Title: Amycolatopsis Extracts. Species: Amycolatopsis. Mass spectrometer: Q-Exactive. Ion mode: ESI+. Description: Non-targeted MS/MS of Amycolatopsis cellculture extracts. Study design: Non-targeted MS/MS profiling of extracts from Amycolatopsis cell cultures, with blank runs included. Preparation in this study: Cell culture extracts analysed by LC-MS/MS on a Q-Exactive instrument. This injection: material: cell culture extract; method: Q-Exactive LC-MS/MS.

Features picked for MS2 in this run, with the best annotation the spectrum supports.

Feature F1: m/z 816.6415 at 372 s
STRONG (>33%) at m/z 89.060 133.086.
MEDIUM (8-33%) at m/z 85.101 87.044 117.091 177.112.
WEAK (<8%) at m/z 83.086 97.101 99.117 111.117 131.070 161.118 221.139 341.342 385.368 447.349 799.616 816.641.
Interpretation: Likely formula C42H86O13 ([M+NH4]+, ion C42H90NO13+). Class: Organooxygen compounds.
Possible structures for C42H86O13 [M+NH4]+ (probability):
CCCCCCCCCCCCCCCCCCOCCOCCOCCOCCOCCOCCOCCOCCOCCOCCOCCOCCO (0.30)
none of these (0.70)
Peak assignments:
83.086 C6H11+
85.101 C6H13+
87.044 C4H7O2+
89.060 C4H9O2+
97.101 C7H13+
111.117 C8H15+
117.091 C6H13O2+
133.086 C6H13O3+
177.112 C8H17O4+
341.342 C22H45O2+
816.641 C42H90NO13+ (precursor)

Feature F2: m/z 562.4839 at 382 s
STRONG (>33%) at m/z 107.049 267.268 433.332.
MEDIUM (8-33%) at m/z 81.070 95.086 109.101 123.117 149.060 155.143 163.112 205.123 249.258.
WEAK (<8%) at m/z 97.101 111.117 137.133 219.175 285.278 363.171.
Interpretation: Likely formula C35H60O4 ([M+NH4]+, ion C35H64NO4+).
Possible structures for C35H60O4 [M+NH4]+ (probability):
3-(3,5-ditert-butyl-4-hydroxyphenyl)propanoyl octadecanoate, CCCCCCCCCCCCCCCCCC(=O)OC(=O)CCc1cc(C(C)(C)C)c(O)c(C(C)(C)C)c1 (0.10)
none of these (0.90)
Peak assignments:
81.070 C6H9+
95.086 C7H11+
97.101 C7H13+
107.049 C7H7O+
109.101 C8H13+
111.117 C8H15+
123.117 C9H15+
137.133 C10H17+
149.060 C9H9O2+
155.143 C10H19O+
163.112 C11H15O+
205.123 C13H17O2+
219.175 C15H23O+
249.258 C18H33+
267.268 C18H35O+
285.278 C18H37O2+
433.332 C27H45O4+

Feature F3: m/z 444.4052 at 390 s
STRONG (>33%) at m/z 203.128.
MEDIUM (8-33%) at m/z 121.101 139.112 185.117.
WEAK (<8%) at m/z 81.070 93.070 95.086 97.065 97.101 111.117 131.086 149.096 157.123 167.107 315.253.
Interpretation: Likely formula C26H50O4 ([M+NH4]+, ion C26H54NO4+). Class: Fatty Acyls.
Possible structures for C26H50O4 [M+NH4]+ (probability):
bis (2ethylhexyl) sebacate, CCCCC(CC)COC(=O)CCCCCCCCC(=O)OCC(CC)CCCC (0.22)
Dioctyl sebacate, CCCCCCCCOC(=O)CCCCCCCCC(=O)OCCCCCCCC (0.08)
none of these (0.70)
Peak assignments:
81.070 C6H9+
121.101 C9H13+
139.112 C9H15O+
185.117 C10H17O3+
203.128 C10H19O4+
315.253 C18H35O4+

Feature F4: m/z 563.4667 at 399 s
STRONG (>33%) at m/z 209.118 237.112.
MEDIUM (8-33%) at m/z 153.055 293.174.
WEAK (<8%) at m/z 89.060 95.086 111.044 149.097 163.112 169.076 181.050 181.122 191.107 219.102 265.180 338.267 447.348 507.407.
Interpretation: Likely formula C35H62O5 ([M+H]+, ion C35H63O5+).
Peak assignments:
111.044 C6H7O2+
153.055 C8H9O3+
181.050 C9H9O4+
191.107 C12H15O2+
209.118 C12H17O3+
219.102 C13H15O3+
237.112 C13H17O4+
293.174 C17H25O4+
507.407 C31H55O5+ (loss of C4H8)

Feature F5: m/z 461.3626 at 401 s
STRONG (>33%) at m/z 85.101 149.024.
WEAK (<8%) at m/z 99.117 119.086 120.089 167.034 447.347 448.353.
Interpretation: The ion is C29H49O4+.
Peak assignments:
85.101 C6H13+
99.117 C7H15+
149.024 C8H5O3+
447.347 C28H47O4+ (loss of CH2)

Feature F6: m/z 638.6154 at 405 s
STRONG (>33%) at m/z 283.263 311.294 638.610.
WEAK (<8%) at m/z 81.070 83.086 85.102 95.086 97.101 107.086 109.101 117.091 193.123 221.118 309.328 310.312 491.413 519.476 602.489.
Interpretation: No annotation.

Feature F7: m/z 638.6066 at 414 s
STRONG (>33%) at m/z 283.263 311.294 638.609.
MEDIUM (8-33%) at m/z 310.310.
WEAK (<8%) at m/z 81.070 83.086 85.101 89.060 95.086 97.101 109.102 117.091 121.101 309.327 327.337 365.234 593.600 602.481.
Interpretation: The ion is C40H80NO4+.
Peak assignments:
85.101 C6H13+
95.086 C7H11+
283.263 C18H35O2+
310.310 C20H40NO+
311.294 C20H39O2+
638.609 C40H80NO4+ (precursor)

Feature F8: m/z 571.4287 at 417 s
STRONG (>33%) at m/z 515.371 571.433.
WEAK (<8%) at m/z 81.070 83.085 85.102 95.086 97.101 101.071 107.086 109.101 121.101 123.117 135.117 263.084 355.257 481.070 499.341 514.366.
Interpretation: No confident match or formula.

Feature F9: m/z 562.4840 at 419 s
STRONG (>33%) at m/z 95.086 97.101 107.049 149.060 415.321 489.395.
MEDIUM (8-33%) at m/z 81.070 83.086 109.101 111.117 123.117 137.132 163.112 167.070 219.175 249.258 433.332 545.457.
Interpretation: Likely formula C35H60O4 ([M+NH4]+, ion C35H64NO4+).
Peak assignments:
81.070 C6H9+
83.086 C6H11+
95.086 C7H11+
97.101 C7H13+
107.049 C7H7O+
109.101 C8H13+
111.117 C8H15+
123.117 C9H15+
137.132 C10H17+
149.060 C9H9O2+
163.112 C11H15O+
167.070 C9H11O3+
219.175 C15H23O+
249.258 C18H33+
433.332 C27H45O4+
489.395 C31H53O4+ (loss of C4H11N)
545.457 C35H61O4+ (loss of NH3)

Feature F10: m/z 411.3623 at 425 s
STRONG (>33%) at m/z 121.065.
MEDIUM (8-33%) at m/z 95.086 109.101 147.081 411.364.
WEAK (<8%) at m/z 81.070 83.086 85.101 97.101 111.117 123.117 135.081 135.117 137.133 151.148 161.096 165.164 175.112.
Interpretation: The ion is C29H47O+.
Possible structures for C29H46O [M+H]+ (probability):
stigmast-1,4-dien-3-one, CCC(CCC(C)C1CCC2C3CCC4=CC(=O)C=CC4(C)C3CCC12C)C(C)C (0.40)
5DFB5B8A-B23B-476A-A16D-E3081D5A7195, CCC(CCC(C)C1CCC2C3CCC4=CC=CC(=O)C4(C)C3CCC12C)C(C)C (0.04)
none of these (0.56)
Peak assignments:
81.070 C6H9+
83.086 C6H11+
85.101 C6H13+
95.086 C7H11+
97.101 C7H13+
109.101 C8H13+
111.117 C8H15+
121.065 C8H9O+
123.117 C9H15+
135.081 C9H11O+
147.081 C10H11O+
161.096 C11H13O+
165.164 C12H21+
411.364 C29H47O+ (precursor)

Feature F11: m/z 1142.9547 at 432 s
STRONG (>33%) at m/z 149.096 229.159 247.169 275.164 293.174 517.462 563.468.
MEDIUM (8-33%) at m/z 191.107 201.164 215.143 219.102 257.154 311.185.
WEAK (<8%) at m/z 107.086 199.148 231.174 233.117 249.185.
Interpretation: No confident match or formula.

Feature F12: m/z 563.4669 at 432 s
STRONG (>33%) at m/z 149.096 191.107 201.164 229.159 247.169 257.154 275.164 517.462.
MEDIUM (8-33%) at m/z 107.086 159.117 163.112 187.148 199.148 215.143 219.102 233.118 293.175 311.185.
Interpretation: The ion is C35H63O5+.
Peak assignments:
107.086 C8H11+
149.096 C10H13O+
159.117 C12H15+
163.112 C11H15O+
187.148 C14H19+
191.107 C12H15O2+
199.148 C15H19+
201.164 C15H21+
215.143 C15H19O+
219.102 C13H15O3+
229.159 C16H21O+
233.118 C14H17O3+
247.169 C16H23O2+
257.154 C17H21O2+
275.164 C17H23O3+
293.175 C17H25O4+
311.185 C17H27O5+
517.462 C34H61O3+ (loss of CH2O2)

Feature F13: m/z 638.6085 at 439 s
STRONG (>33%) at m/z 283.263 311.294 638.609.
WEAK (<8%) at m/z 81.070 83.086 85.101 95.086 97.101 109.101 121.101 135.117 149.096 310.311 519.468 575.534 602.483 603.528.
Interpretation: The ion is C40H80NO4+.
Peak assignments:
283.263 C18H35O2+
311.294 C20H39O2+
638.609 C40H80NO4+ (precursor)

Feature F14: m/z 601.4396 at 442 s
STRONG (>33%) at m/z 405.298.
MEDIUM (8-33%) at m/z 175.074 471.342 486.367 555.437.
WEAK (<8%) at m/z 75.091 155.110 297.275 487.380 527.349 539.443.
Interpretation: No confident match or formula.

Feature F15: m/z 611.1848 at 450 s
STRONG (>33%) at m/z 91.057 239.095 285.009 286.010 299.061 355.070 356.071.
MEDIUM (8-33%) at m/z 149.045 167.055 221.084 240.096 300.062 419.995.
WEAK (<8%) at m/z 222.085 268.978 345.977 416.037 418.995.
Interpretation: No annotation.

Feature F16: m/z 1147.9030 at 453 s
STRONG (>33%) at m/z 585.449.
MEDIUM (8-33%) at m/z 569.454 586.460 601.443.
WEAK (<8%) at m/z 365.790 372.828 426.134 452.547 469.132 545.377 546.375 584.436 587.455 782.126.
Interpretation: Not annotated.

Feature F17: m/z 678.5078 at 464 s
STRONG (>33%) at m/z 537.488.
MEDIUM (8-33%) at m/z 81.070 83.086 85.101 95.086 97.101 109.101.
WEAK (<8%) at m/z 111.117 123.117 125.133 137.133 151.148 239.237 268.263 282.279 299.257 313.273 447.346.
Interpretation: PE 31:0, C36H72NO8P, [M+H]+; phosphatidylethanolamine by its class-specific fragments. Sum composition; the individual chains are not resolved.
Peak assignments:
81.070 C6H9+
83.086 C6H11+
85.101 C6H13+
95.086 C7H11+
97.101 C7H13+
109.101 C8H13+
111.117 C8H15+
123.117 C9H15+
537.488 C34H65O4+

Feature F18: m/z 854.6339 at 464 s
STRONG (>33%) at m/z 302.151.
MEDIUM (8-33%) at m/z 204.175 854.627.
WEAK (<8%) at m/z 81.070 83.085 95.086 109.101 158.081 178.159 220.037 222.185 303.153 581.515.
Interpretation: Unknown.

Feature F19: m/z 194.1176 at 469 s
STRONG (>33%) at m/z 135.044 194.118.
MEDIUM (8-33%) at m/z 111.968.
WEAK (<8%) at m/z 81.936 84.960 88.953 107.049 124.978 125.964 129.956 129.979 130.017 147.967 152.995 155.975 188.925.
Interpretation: The ion is C11H16NO2+.
Possible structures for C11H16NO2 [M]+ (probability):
(4-carboxyphenyl)methyl-trimethylazanium, C[N+](C)(C)Cc1ccc(C(=O)O)cc1 (0.37)
none of these (0.63)
Peak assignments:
107.049 C7H7O+ (loss of C4H9NO)
135.044 C8H7O2+ (loss of C3H9N)
194.118 C11H16NO2+ (precursor)

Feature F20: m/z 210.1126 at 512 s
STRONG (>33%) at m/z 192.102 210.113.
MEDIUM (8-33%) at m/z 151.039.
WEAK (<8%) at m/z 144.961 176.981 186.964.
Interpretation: The ion is C11H16NO3+.
Peak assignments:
151.039 C8H7O3+ (loss of C3H9N)
192.102 C11H14NO2+ (loss of H2O)
210.113 C11H16NO3+ (precursor)

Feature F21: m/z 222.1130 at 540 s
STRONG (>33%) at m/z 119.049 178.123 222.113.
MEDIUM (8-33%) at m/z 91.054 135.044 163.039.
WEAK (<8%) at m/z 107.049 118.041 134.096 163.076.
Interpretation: The ion is C12H16NO3+.
Peak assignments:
91.054 C7H7+
119.049 C8H7O+
135.044 C8H7O2+ (loss of C4H9NO)
163.039 C9H7O3+ (loss of C3H9N)
178.123 C11H16NO+ (loss of CO2)
222.113 C12H16NO3+ (precursor)
